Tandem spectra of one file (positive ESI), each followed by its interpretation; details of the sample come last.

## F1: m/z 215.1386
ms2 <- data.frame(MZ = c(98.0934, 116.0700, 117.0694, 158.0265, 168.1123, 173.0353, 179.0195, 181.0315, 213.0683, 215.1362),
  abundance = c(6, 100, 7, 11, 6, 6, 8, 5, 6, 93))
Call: Likely formula C10H18N2O3 ([M+H]+, ion C10H19N2O3+). Estimated probability 0.91. RT = 0.7 min.
Peaks:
116.0700: C5H10NO2+ (loss of C5H9NO)
117.0694: C9H9+ (loss of CH10N2O3)
215.1362: C10H19N2O3+ precursor
Ranked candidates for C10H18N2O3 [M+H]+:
Valylproline, CC(C)C(N)C(=O)N1CCCC1C(=O)O, p=0.16
other, p=0.84

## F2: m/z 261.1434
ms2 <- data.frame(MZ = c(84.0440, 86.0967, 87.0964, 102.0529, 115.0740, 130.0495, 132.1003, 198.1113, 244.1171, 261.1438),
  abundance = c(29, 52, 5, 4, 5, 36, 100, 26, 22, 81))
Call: [M+H]+, C11H20N2O5, CC(C)CC(N=C(O)CCC(N)C(=O)O)C(=O)O, gamma-Glutamylleucine [level 2] Isomers are not excluded. (Organic acids and derivatives / Carboxylic acids and derivatives). RT = 1.6 min.
Peaks:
84.0440: C4H6NO+
86.0967: C5H12N+
130.0495: C5H8NO3+
132.1003: C6H14NO2+
198.1113: C10H16NO3+ (loss of CH5NO2)
244.1171: C11H18NO5+ (loss of NH3)
261.1438: C11H21N2O5+ precursor

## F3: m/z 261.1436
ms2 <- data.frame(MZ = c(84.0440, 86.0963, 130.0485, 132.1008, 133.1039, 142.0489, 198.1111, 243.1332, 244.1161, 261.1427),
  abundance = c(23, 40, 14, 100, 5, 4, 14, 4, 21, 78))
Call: C11H20N2O5, seen as [M+H]+. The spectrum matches gamma-Glutamylleucine, CC(C)CC(N=C(O)CCC(N)C(=O)O)C(=O)O (MSI level 2). A positional isomer or stereoisomer could give the same spectrum. Compound class: Carboxylic acids and derivatives. RT = 1.7 min.
Peaks:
84.0440: C4H6NO+
86.0963: C5H12N+
130.0485: C5H8NO3+
132.1008: C6H14NO2+
142.0489: C6H8NO3+
198.1111: C10H16NO3+ (loss of CH5NO2)
243.1332: C11H19N2O4+ (loss of H2O)
244.1161: C11H18NO5+ (loss of NH3)
261.1427: C11H21N2O5+ precursor

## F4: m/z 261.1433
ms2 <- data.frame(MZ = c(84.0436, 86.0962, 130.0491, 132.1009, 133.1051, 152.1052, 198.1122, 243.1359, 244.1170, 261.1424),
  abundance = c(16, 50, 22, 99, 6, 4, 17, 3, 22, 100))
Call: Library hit: gamma-Glutamylleucine; C11H20N2O5; [M+H]+; CC(C)CC(N=C(O)CCC(N)C(=O)O)C(=O)O. A positional isomer or stereoisomer could give the same spectrum. Compound class: Organic acids and derivatives > Carboxylic acids and derivatives. RT = 1.7 min.
Peaks:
84.0436: C4H6NO+
86.0962: C5H12N+
130.0491: C5H8NO3+
132.1009: C6H14NO2+
152.1052: C9H14NO+
198.1122: C10H16NO3+ (loss of CH5NO2)
244.1170: C11H18NO5+ (loss of NH3)
261.1424: C11H21N2O5+ precursor

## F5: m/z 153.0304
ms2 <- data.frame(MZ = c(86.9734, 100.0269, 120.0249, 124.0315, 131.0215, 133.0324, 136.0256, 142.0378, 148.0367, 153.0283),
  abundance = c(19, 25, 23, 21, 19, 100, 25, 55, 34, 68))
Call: Unknown. RT = 1.9 min

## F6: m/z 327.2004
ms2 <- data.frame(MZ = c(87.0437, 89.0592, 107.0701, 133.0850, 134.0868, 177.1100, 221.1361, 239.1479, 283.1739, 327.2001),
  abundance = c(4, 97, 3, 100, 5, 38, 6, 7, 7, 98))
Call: Composition C14H31O8+; not identified further. Class: Organooxygen compounds. Estimated probability 1.00. RT = 2.3 min.
Peaks:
87.0437: C4H7O2+
89.0592: C4H9O2+
133.0850: C6H13O3+
177.1100: C8H17O4+
221.1361: C10H21O5+
239.1479: C10H23O6+ (loss of C4H8O2)
283.1739: C12H27O7+ (loss of C2H4O)
327.2001: C14H31O8+ precursor

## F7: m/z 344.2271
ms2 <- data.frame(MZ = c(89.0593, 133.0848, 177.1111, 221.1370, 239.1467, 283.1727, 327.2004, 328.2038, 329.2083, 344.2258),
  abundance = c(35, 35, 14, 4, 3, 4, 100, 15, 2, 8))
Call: [M+NH4]+ of C14H30O8: heptaethylene glycol, OCCOCCOCCOCCOCCOCCOCCO. Class: Organooxygen compounds. Estimated probability 0.97. RT = 2.3 min.
Peaks:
89.0593: C4H9O2+ from *CCOCCO
133.0848: C6H13O3+ from *CCOCCOCCO
177.1111: C8H17O4+ from *CCOCCOCCOCCO
327.2004: C14H31O8+ (loss of NH3)
344.2258: C14H34NO8+ precursor
Ranked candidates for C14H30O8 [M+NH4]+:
heptaethylene glycol, OCCOCCOCCOCCOCCOCCOCCO, p=0.97
other, p=0.03

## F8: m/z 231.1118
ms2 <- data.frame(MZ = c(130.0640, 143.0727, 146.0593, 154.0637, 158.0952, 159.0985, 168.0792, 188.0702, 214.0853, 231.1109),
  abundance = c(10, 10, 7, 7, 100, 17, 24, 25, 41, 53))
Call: [M+H]+ of Tetrahydroharman-3-carboxylic acid (C13H14N2O2); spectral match. CC1NC(C(=O)O)Cc2c1[nH]c1ccccc21. Belongs to Harmala alkaloids. RT = 2.4 min.
Peaks:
130.0640: C9H8N+ indolylmethyl (quinolinium)
143.0727: C10H9N+•
146.0593: C9H8NO+ (loss of C4H7NO)
154.0637: C11H8N+ (loss of C2H7NO2)
158.0952: C11H12N+ (loss of C2H3NO2)
168.0792: C12H10N+ (loss of CH5NO2)
188.0702: C11H10NO2+ (loss of C2H5N)
214.0853: C13H12NO2+ (loss of NH3)
231.1109: C13H15N2O2+ precursor

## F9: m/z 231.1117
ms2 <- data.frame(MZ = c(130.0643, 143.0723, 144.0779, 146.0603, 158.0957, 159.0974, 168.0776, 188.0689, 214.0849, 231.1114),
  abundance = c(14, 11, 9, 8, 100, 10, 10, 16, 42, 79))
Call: Tetrahydroharman-3-carboxylic acid, C13H14N2O2, [M+H]+, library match (level 2). SMILES CC1NC(C(=O)O)Cc2c1[nH]c1ccccc21. Class: Alkaloids and derivatives / Harmala alkaloids. RT = 2.4 min.
Peaks:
130.0643: C9H8N+ indolylmethyl (quinolinium)
143.0723: C10H9N+•
146.0603: C9H8NO+ (loss of C4H7NO)
158.0957: C11H12N+ (loss of C2H3NO2)
188.0689: C11H10NO2+ (loss of C2H5N)
214.0849: C13H12NO2+ (loss of NH3)
231.1114: C13H15N2O2+ precursor

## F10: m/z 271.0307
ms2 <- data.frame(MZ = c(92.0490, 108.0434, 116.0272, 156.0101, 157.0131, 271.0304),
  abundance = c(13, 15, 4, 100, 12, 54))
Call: sulfamethizole, C9H10N4O2S2, [M+H]+, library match (level 2). SMILES Cc1nnc(NS(=O)(=O)c2ccc(N)cc2)s1 Isomers are not excluded. Compound class: Benzenoids / Benzene and substituted derivatives. RT = 2.5 min.
Peaks:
92.0490: C6H6N+ from *c1ccc(N)cc1
108.0434: C6H6NO+
116.0272: C3H6N3S+
156.0101: C6H6NO2S+ from *S(=O)(=O)c1ccc(N)cc1
271.0304: C9H11N4O2S2+ precursor

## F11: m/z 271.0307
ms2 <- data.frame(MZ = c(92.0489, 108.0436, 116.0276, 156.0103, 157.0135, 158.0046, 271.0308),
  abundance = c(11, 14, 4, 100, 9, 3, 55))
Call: C9H10N4O2S2, seen as [M+H]+. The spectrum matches sulfamethizole, Cc1nnc(NS(=O)(=O)c2ccc(N)cc2)s1 (MSI level 2). (Benzenoids > Benzene and substituted derivatives). RT = 2.5 min.
Peaks:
92.0489: C6H6N+ from *c1ccc(N)cc1
108.0436: C6H6NO+
116.0276: C3H6N3S+
156.0103: C6H6NO2S+ from *S(=O)(=O)c1ccc(N)cc1
271.0308: C9H11N4O2S2+ precursor

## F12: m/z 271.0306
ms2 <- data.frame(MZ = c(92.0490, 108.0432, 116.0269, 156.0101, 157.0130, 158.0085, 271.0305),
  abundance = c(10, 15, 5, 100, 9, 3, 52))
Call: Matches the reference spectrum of sulfamethizole. Formula C9H10N4O2S2, ion [M+H]+, structure n1nc(NS(=O)(=O)c2ccc(N)cc2)sc1C. Compound class: Benzene and substituted derivatives. RT = 2.5 min.
Peaks:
92.0490: C6H6N+ from *c1ccc(N)cc1
108.0432: C6H6NO+
116.0269: C3H6N3S+
156.0101: C6H6NO2S+ from *S(=O)(=O)c1ccc(N)cc1
158.0085: C6H8NS2+
271.0305: C9H11N4O2S2+ precursor

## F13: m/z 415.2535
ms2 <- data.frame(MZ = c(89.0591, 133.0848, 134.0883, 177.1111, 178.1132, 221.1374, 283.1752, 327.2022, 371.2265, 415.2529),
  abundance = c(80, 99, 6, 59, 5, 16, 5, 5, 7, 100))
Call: [M+H]+ of Nonaethylene glycol (C18H38O10); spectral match. OCCOCCOCCOCCOCCOCCOCCOCCOCCO. Belongs to Organic oxygen compounds / Organooxygen compounds. RT = 2.6 min.
Peaks:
89.0591: C4H9O2+ from *CCOCCO
133.0848: C6H13O3+ from *CCOCCOCCO
177.1111: C8H17O4+ from *CCOCCOCCOCCO
221.1374: C10H21O5+ from *CCOCCOCCOCCOCCO
283.1752: C12H27O7+ from *OCCOCCOCCOCCOCCOCCO
371.2265: C16H35O9+ (loss of C2H4O)
415.2529: C18H39O10+ precursor

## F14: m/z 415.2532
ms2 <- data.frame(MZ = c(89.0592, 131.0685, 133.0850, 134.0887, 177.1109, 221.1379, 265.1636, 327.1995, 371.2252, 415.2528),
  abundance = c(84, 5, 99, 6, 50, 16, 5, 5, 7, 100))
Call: Level 2: Nonaethylene glycol | C18H38O10 | [M+H]+ | OCCOCCOCCOCCOCCOCCOCCOCCOCCO. Compound class: Organooxygen compounds. RT = 2.6 min.
Peaks:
89.0592: C4H9O2+ from *CCOCCO
131.0685: C6H11O3+
133.0850: C6H13O3+ from *CCOCCOCCO
177.1109: C8H17O4+ from *CCOCCOCCOCCO
221.1379: C10H21O5+ from *CCOCCOCCOCCOCCO
265.1636: C12H25O6+ from *CCOCCOCCOCCOCCOCCO
327.1995: C14H31O8+ from *OCCOCCOCCOCCOCCOCCOCCO
371.2252: C16H35O9+ (loss of C2H4O)
415.2528: C18H39O10+ precursor

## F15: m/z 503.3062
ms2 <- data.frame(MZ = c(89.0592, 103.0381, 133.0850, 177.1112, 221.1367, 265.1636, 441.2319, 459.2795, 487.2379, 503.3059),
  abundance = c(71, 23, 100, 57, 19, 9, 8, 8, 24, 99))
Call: Tentative: undecaethylene glycol (C22H46O12, [M+H]+), OCCOCCOCCOCCOCCOCCOCCOCCOCCOCCOCCO, or a close isomer. (Organooxygen compounds). RT = 2.8 min.
Peaks:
89.0592: C4H9O2+
133.0850: C6H13O3+
177.1112: C8H17O4+
221.1367: C10H21O5+
265.1636: C12H25O6+
503.3059: C22H47O12+ precursor

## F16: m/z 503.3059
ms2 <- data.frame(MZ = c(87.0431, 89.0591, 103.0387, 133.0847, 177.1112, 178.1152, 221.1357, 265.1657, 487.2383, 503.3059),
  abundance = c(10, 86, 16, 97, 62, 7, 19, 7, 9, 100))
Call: Formula C22H46O12, ion [M+H]+. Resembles undecaethylene glycol (OCCOCCOCCOCCOCCOCCOCCOCCOCCOCCOCCO) but not peak for peak; possibly an isomer. Belongs to Organic oxygen compounds / Organooxygen compounds. RT = 2.8 min.
Peaks:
87.0431: C4H7O2+
89.0591: C4H9O2+
133.0847: C6H13O3+
177.1112: C8H17O4+
221.1357: C10H21O5+
503.3059: C22H47O12+ precursor

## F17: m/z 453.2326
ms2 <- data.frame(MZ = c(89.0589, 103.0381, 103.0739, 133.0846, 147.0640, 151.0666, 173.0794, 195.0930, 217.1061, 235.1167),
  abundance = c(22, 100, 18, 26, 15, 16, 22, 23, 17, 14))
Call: Composition C20H37O11+; not identified further. Estimated probability 0.90. RT = 3.4 min.
Peaks:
89.0589: C4H9O2+
103.0381: C4H7O3+
103.0739: C5H11O2+
133.0846: C6H13O3+
147.0640: C6H11O4+
173.0794: C8H13O4+
217.1061: C10H17O5+
235.1167: C10H19O6+

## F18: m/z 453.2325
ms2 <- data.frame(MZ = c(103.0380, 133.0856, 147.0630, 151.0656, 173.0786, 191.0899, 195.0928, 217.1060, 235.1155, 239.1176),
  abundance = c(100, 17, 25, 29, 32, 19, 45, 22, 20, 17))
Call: Composition C20H37O11+; not identified further. Estimated probability 0.90. RT = 3.4 min.
Peaks:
103.0380: C4H7O3+
133.0856: C6H13O3+
173.0786: C8H13O4+
191.0899: C8H15O5+
217.1060: C10H17O5+
235.1155: C10H19O6+

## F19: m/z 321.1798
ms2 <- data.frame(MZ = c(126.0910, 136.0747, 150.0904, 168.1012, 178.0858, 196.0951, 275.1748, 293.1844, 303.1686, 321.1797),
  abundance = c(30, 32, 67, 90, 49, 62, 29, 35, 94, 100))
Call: Composition C17H25N2O4+; not identified further. Estimated probability 1.00. RT = 3.5 min.
Peaks:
126.0910: C7H12NO+
136.0747: C8H10NO+
150.0904: C9H12NO+
168.1012: C9H14NO2+
178.0858: C10H12NO2+
196.0951: C10H14NO3+
275.1748: C16H23N2O2+ (loss of CH2O2)
293.1844: C16H25N2O3+ (loss of CO)
303.1686: C17H23N2O3+ (loss of H2O)
321.1797: C17H25N2O4+ precursor

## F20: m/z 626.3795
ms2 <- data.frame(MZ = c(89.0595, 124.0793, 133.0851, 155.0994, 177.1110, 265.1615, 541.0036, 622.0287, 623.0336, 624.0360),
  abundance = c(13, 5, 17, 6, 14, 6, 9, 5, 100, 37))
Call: No annotation. RT = 3.6 min

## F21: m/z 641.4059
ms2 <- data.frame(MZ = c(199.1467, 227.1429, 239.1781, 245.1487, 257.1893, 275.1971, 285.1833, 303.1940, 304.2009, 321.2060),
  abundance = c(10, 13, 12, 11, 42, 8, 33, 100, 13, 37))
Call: Composition C38H57O8+; not identified further. Estimated probability 0.99. RT = 3.8 min.
Peaks:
199.1467: C15H19+
227.1429: C16H19O+
239.1781: C18H23+
257.1893: C18H25O+
275.1971: C18H27O2+
285.1833: C19H25O2+
303.1940: C19H27O3+
304.2009: C19H28O3+•
321.2060: C19H29O4+

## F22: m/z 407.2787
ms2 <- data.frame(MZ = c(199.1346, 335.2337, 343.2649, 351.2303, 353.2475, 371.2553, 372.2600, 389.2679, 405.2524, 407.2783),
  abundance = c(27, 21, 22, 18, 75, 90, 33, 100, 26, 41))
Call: Likely formula C24H38O5 ([M+H]+, ion C24H39O5+). Estimated probability 1.00. RT = 3.9 min.
Peaks:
335.2337: C24H31O+ (loss of H8O4)
353.2475: C24H33O2+ (loss of 3 H2O)
371.2553: C24H35O3+ (loss of 2 H2O)
389.2679: C24H37O4+ (loss of H2O)
407.2783: C24H39O5+ precursor
Ranked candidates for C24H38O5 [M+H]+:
3-alpha-7-beta-12-keto, CC(CCC(=O)O)C1CCC2C3C(O)CC4CC(O)CCC4(C)C3CC(=O)C12C, p=0.14
3alpha,12beta-Dihydroxy-11-oxo-5beta-cholan-24-oic Acid, CC(CCC(=O)O)C1CCC2C3CCC4CC(O)CCC4(C)C3C(=O)C(O)C12C, p=0.10
CC(CCC(=O)O)C1CCC2C3C(O)CC4CC(O)CCC4(C)C3C(=O)CC12C, p=0.07
3alpha,9alpha-Dihydroxy-11-oxo-5beta-cholan-24-oic Acid, CC(CCC(=O)O)C1CCC2C3CCC4CC(O)CCC4(C)C3(O)C(=O)CC12C, p=0.07
CC(CCC(=O)O)C1CCC2C3C(=O)C(O)C4CC(O)CCC4(C)C3CCC12C, p=0.07
other, p=0.55

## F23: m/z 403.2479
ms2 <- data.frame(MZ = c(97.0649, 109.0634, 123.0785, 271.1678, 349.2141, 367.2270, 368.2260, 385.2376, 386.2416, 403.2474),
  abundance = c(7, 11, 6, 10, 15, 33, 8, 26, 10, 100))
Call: Likely formula C24H34O5 ([M+H]+, ion C24H35O5+). Class: Steroids and steroid derivatives. Estimated probability 0.93. RT = 3.9 min.
Peaks:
97.0649: C6H9O+
109.0634: C7H9O+
123.0785: C8H11O+
271.1678: C18H23O2+
349.2141: C24H29O2+ (loss of 3 H2O)
367.2270: C24H31O3+ (loss of 2 H2O)
385.2376: C24H33O4+ (loss of H2O)
403.2474: C24H35O5+ precursor

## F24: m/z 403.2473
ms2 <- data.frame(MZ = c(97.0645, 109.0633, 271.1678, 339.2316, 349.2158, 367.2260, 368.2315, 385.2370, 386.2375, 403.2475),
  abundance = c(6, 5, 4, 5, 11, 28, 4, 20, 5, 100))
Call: Composition C24H35O5+; not identified further. Class: Steroids and steroid derivatives. Estimated probability 1.00. RT = 3.9 min.
Peaks:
97.0645: C6H9O+
109.0633: C7H9O+
271.1678: C18H23O2+
339.2316: C23H31O2+ (loss of CH2O2 + H2O)
349.2158: C24H29O2+ (loss of 3 H2O)
367.2260: C24H31O3+ (loss of 2 H2O)
385.2370: C24H33O4+ (loss of H2O)
403.2475: C24H35O5+ precursor

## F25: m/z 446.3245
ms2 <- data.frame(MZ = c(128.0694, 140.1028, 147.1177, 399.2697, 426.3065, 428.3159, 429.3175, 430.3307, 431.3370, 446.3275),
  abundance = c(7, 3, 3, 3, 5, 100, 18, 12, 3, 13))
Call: Composition C27H44NO4+; not identified further. Class: Steroids and steroid derivatives. Estimated probability 1.00. RT = 4.0 min.
Peaks:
128.0694: C6H10NO2+
428.3159: C27H42NO3+ (loss of H2O)
446.3275: C27H44NO4+ precursor

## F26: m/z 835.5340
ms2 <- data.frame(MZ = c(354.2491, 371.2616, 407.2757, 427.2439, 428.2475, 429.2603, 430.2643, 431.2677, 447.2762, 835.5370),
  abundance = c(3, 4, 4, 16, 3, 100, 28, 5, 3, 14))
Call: Composition C48H76NaO10+; not identified further. Class: Steroids and steroid derivatives. Estimated probability 0.97. RT = 4.0 min

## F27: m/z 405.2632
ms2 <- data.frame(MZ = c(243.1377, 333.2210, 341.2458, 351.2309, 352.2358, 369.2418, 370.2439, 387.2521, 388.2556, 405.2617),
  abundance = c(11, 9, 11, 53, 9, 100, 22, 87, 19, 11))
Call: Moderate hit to 3a-7,12-diketo-cholanic-acid, CC(CCC(=O)O)C1CCC2C3C(=O)CC4CC(O)CCC4(C)C3CC(=O)C12C; C24H36O5 as [M+H]+. The formula is firmer than the structure. The isomer CC(CCC(=O)O)C1CCC2C3C(=O)C(=O)C4CC(O)CCC4(C)C3CCC12C fits about as well. Class: Steroids and steroid derivatives. RT = 4.1 min.
Peaks:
243.1377: C16H19O2+
333.2210: C24H29O+ (loss of H8O4)
341.2458: C23H33O2+ (loss of CH2O2 + H2O)
351.2309: C24H31O2+ (loss of 3 H2O)
369.2418: C24H33O3+ (loss of 2 H2O)
387.2521: C24H35O4+ (loss of H2O)
405.2617: C24H37O5+ precursor

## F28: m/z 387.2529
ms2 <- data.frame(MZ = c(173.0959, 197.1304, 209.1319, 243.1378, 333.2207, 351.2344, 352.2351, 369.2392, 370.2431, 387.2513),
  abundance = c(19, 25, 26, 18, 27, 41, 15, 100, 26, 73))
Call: Composition C24H35O4+; not identified further. Estimated probability 0.99. RT = 4.1 min.
Peaks:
173.0959: C12H13O+
197.1304: C15H17+
209.1319: C16H17+
243.1378: C16H19O2+
333.2207: C24H29O+ (loss of 3 H2O)
369.2392: C24H33O3+ (loss of H2O)
387.2513: C24H35O4+ precursor

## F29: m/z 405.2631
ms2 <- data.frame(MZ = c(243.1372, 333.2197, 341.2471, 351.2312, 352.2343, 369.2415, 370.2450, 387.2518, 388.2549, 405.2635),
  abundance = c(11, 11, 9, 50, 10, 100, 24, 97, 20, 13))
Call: Composition C24H37O5+; not identified further. Class: Steroids and steroid derivatives. Estimated probability 1.00. RT = 4.1 min.
Peaks:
243.1372: C16H19O2+
333.2197: C24H29O+ (loss of H8O4)
341.2471: C23H33O2+ (loss of CH2O2 + H2O)
351.2312: C24H31O2+ (loss of 3 H2O)
369.2415: C24H33O3+ (loss of 2 H2O)
387.2518: C24H35O4+ (loss of H2O)
405.2635: C24H37O5+ precursor

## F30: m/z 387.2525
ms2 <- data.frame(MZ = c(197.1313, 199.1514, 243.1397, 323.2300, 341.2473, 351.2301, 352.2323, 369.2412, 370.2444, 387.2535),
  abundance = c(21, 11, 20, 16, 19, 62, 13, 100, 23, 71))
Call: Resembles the [M+H-H2O]+ spectrum of Dehydrocholic acid (CC(CCC(=O)O)C1CCC2C3C(=O)CC4CC(=O)CCC4(C)C3CC(=O)C12C, m/z 385.2373); the precursor differs by +H2. 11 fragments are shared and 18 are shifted. That gives C24H35O4+. The scaffold is a hypothesis. Possibly an in-source product of F27. RT = 4.1 min.
Peaks:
197.1313: C15H17+
341.2473: C23H33O2+ (loss of CH2O2)
351.2301: C24H31O2+ (loss of 2 H2O)
369.2412: C24H33O3+ (loss of H2O)
387.2535: C24H35O4+ precursor

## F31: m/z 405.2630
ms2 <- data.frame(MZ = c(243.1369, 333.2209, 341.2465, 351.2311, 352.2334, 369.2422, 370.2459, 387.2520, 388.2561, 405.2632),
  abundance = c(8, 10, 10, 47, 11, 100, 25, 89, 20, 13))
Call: [M+H]+ of 3a-7,12-diketo-cholanic-acid (C24H36O5); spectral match. CC(CCC(=O)O)C1CCC2C3C(=O)CC4CC(O)CCC4(C)C3CC(=O)C12C Could also be CC(CCC(=O)O)C1CCC2C3C(=O)C(=O)C4CC(O)CCC4(C)C3CCC12C. (Lipids and lipid-like molecules / Steroids and steroid derivatives). RT = 4.1 min.
Peaks:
243.1369: C16H19O2+
333.2209: C24H29O+ (loss of H8O4)
341.2465: C23H33O2+ (loss of CH2O2 + H2O)
351.2311: C24H31O2+ (loss of 3 H2O)
369.2422: C24H33O3+ (loss of 2 H2O)
387.2520: C24H35O4+ (loss of H2O)
405.2632: C24H37O5+ precursor

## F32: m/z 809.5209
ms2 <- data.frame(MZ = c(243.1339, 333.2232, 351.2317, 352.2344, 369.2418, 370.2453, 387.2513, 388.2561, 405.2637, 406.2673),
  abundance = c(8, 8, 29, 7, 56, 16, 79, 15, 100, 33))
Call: Composition C48H73O10+; not identified further. Class: Steroids and steroid derivatives. Estimated probability 1.00. RT = 4.1 min.
Peaks:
333.2232: C17H33O6+
351.2317: C24H31O2+
369.2418: C24H33O3+
387.2513: C24H35O4+
405.2637: C24H37O5+

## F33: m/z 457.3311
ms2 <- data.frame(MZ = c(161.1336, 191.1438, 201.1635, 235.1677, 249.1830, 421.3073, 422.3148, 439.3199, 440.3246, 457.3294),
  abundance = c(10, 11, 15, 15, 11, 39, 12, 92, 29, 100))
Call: Composition C29H45O4+; not identified further. Estimated probability 0.93. RT = 4.2 min.
Peaks:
201.1635: C15H21+
235.1677: C15H23O2+
249.1830: C16H25O2+
421.3073: C29H41O2+ (loss of 2 H2O)
422.3148: C29H42O2+•
439.3199: C29H43O3+ (loss of H2O)
457.3294: C29H45O4+ precursor

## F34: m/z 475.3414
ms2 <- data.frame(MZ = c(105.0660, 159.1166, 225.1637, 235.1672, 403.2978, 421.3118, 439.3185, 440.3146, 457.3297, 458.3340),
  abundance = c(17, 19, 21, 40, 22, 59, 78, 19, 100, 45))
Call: Composition C29H47O5+; not identified further. Estimated probability 0.94. RT = 4.2 min.
Peaks:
159.1166: C12H15+
225.1637: C17H21+
235.1672: C15H23O2+
403.2978: C29H39O+ (loss of H8O4)
439.3185: C29H43O3+ (loss of 2 H2O)
457.3297: C29H45O4+ (loss of H2O)
Ranked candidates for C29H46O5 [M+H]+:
CC12CCC3(CCC4(C)C(=CCC5C6(C)CC(O)C(O)C(C)(CO)C6CCC54C)C3OC1O)C2, p=0.16
CC12CCC3(CC4=CCC5C6(C)CC(O)C(O)C(C)(CO)C6CCC5(C)C4(C)CC3OC1O)C2 (in silico), p=0.05
other, p=0.79

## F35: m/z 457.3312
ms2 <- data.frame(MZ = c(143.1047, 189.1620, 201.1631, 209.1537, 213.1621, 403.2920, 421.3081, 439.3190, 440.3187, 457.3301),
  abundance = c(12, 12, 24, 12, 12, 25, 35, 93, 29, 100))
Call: Composition C29H45O4+; not identified further. Estimated probability 0.94. RT = 4.3 min.
Peaks:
143.1047: C8H15O2+
189.1620: C14H21+
201.1631: C15H21+
209.1537: C13H21O2+
213.1621: C16H21+
421.3081: C29H41O2+ (loss of 2 H2O)
439.3190: C29H43O3+ (loss of H2O)
457.3301: C29H45O4+ precursor

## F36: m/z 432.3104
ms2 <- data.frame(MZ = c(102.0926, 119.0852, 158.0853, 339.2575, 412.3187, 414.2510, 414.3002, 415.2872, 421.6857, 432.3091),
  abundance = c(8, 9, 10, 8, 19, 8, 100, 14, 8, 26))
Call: Composition C26H42NO4+; not identified further. Estimated probability 0.95. RT = 4.5 min.
Peaks:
119.0852: C9H11+
414.3002: C26H40NO3+ (loss of H2O)
432.3091: C26H42NO4+ precursor

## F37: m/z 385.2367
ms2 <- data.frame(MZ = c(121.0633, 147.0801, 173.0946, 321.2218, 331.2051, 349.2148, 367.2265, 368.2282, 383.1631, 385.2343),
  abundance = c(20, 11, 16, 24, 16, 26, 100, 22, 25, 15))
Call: Likely formula C24H32O4 ([M+H]+, ion C24H33O4+). Estimated probability 0.92. RT = 4.6 min.
Peaks:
121.0633: C8H9O+
147.0801: C10H11O+
173.0946: C12H13O+
331.2051: C24H27O+ (loss of 3 H2O)
349.2148: C24H29O2+ (loss of 2 H2O)
367.2265: C24H31O3+ (loss of H2O)
385.2343: C24H33O4+ precursor
Ranked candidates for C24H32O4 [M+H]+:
CC(CCC(=O)O)C1CCC2C3CCC4=CC(=O)C=CC4(C)C3CC(=O)C12C, p=0.29
CC12C=CC(=O)C=C1CCC1C2CCC2(C)C1C1CCC1C2(O)CCC(=O)O, p=0.07
other, p=0.64

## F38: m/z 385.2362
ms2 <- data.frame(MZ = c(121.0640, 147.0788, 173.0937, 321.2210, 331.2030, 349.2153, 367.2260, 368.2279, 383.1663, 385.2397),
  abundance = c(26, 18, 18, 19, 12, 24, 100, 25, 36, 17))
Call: Likely formula C24H32O4 ([M+H]+, ion C24H33O4+). Estimated probability 0.94. RT = 4.6 min.
Peaks:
121.0640: C8H9O+
147.0788: C10H11O+
321.2210: C23H29O+ (loss of CH2O2 + H2O)
331.2030: C24H27O+ (loss of 3 H2O)
349.2153: C24H29O2+ (loss of 2 H2O)
367.2260: C24H31O3+ (loss of H2O)
Ranked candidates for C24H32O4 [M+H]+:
CC(CCC(=O)O)C1CCC2C3CCC4=CC(=O)C=CC4(C)C3CC(=O)C12C, p=0.29
CC12C=CC(=O)C=C1CCC1C2CCC2(C)C1C1CCC1C2(O)CCC(=O)O, p=0.07
other, p=0.64

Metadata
Source: Homo sapiens
Mass spectrometer: maXis impact HD
Extract: 90% ethanol-water
Material: stool (fecal swab)
Method: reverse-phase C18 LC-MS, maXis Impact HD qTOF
Title: American Gut Phase 1 - Metabolomics
